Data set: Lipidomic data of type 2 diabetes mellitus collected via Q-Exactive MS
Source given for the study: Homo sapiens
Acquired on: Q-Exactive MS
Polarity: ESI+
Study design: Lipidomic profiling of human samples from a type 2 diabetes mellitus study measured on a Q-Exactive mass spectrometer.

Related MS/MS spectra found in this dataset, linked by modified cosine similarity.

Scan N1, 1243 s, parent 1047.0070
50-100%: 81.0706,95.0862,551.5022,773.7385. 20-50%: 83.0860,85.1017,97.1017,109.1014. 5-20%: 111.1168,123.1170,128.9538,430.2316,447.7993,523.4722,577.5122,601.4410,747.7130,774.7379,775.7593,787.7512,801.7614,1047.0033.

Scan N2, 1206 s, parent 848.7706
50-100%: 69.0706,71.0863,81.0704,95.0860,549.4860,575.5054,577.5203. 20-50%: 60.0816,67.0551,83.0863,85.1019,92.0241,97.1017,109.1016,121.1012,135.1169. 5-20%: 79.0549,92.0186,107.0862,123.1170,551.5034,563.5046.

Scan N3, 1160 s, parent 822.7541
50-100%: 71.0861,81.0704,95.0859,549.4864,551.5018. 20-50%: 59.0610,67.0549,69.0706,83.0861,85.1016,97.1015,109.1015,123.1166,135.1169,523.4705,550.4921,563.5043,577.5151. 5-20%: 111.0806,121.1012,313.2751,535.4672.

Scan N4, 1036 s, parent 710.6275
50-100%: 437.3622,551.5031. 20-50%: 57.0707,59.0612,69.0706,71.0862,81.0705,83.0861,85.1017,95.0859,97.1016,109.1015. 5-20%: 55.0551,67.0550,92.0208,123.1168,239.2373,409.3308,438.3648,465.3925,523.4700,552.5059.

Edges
N2 - N3: 26.0165 (+C2H2)
N3 - N4: 112.1266 (+C8H16)
N1 - N3: 224.2529 (+C16H32)

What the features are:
N3: triacylglycerol; TG 48:1; C51H96O6; [M+NH4]+.
N2: Fragment formulas: 577.5203 C37H69O4+, 575.5054 C37H67O4+, 95.0860 C7H11+, 81.0704 C6H9+. Ion formula C53H102NO6+; adduct and structure open. Class: Glycerolipids.
N4: Lipid: TG 40:1 (C43H80O6, [M+NH4]+).
N1: Likely formula C67H128O6 ([M+NH4]+, ion C67H132NO6+).
